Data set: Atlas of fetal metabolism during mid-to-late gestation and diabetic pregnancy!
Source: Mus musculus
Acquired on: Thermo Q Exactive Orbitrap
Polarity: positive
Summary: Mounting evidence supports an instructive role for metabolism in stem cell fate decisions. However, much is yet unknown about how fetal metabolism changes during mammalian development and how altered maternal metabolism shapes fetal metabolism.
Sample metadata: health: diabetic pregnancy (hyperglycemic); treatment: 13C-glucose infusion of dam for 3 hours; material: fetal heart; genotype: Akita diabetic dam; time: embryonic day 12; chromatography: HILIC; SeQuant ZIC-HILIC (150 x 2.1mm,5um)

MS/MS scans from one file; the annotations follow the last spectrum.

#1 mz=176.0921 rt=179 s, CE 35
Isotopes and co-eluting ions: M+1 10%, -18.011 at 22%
82.066 [2%], 86.061 [3%], 97.066 [3%], 98.061 [3%], 100.076 [6%] [C5H10NO+ (loss of C2H4O3)]
104.071 [9%] [C4H10NO2+ (loss of C3H4O2)], 110.060 [2%], 112.076 [2%], 128.071 [73%] [C6H10NO2+ (loss of CH4O2)], 130.086 [2%]
141.091 [4%], 148.097 [23%] [C6H14NO3+ (loss of CO)], 158.081 [100%] [C7H12NO3+ (loss of H2O)], 176.092 [10%] [precursor]
#2 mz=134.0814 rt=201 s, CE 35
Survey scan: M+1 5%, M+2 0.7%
57.034 [44%] [C3H5O+ (loss of C2H7NO2)], 90.018 [100%] [C2H4NO3+ (loss of C3H8)], 93.055 [54%] [C3H9O3+ (loss of C2H3N)], 97.875 [43%], 103.857 [44%]
#3 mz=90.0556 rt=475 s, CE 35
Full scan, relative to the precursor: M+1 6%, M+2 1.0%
53.992 [3%], 61.029 [5%] [C2H5O2+ (loss of CH3N)], 72.045 [39%] [C3H6NO+ (loss of H2O)], 72.082 [24%], 73.029 [6%] [C3H5O2+ (loss of NH3)]
90.056 [100%] [precursor]
#4 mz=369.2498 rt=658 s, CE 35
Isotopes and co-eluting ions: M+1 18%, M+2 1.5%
58.066 [4%] [C3H8N+], 84.081 [18%] [C5H10N+], 116.108 [4%] [C6H14NO+], 126.091 [1%], 128.108 [3%] [C7H14NO+]
144.102 [4%] [C7H14NO2+], 189.955 [1%], 196.096 [2%], 240.172 [1%], 241.155 [27%] [C12H21N2O3+ (loss of C6H12N2O)]
258.182 [2%] [C12H24N3O3+ (loss of C6H9NO)], 296.197 [2%] [C15H26N3O3+ (loss of C3H7NO)], 324.193 [2%] [C16H26N3O4+ (loss of C2H7N)], 351.240 [1%] [C18H31N4O3+ (loss of H2O)], 352.226 [1%] [C18H30N3O4+ (loss of NH3)]
369.250 [100%] [precursor]
#5 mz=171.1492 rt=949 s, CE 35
62.982 [2%], 72.045 [31%] [C3H6NO+ (loss of C6H13N)], 83.086 [9%] [C6H11+ (loss of C3H8N2O)], 86.890 [3%], 89.072 [56%] [C3H9N2O+ (loss of C6H10)]
108.082 [3%] [C7H10N+ (loss of C2H9NO)], 117.134 [3%], 125.108 [73%] [C7H13N2+ (loss of C2H6O)], 126.092 [6%] [C7H12NO+ (loss of C2H7N)], 128.954 [18%]
130.958 [60%], 154.087 [7%], 171.149 [100%] [precursor]
#6 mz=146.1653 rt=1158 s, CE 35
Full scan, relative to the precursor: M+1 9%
62.952 [12%], 72.082 [100%] [C4H10N+ (loss of C3H10N2)], 76.931 [12%], 112.113 [55%], 129.139 [34%] [C7H17N2+ (loss of NH3)]
146.166 [29%] [precursor]

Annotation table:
1 (176.0921): C7H14NO4+; most likely C7H13NO4 as [M+H]+. No structure assigned.
Chance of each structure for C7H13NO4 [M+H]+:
- O=C1OCCC1NC(CO)CO (in silico) (9%)
- 4-(2,3-dihydroxypropyl)morpholin-3-one, O=C1COCCN1CC(O)CO (4%)
- O=CCCN(C=O)C(CO)CO (in silico) (3%)
- other (84%)
2 (134.0814): Composition C5H12NO3+; not identified further.
3 (90.0556): Composition C3H8NO2+; not identified further. Possibly formed in the source.
4 (369.2498): Tentative composition C18H33N4O4+.
5 (171.1492): Composition C9H19N2O+; not identified further.
6 (146.1653): C7H20N3+; most likely C7H19N3 as [M+H]+. No structure assigned. Class: Organonitrogen compounds.
Chance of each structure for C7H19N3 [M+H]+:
- spermidine, NCCCCNCCCN (44%)
- 1-N-(3-aminopropyl)-2-methylpropane-1,2-diamine, CC(C)(N)CNCCCN (7%)
- N'-(3-aminopropyl)-2-methylpropane-1,3-diamine, CC(CN)CNCCCN (4%)
- other (45%)
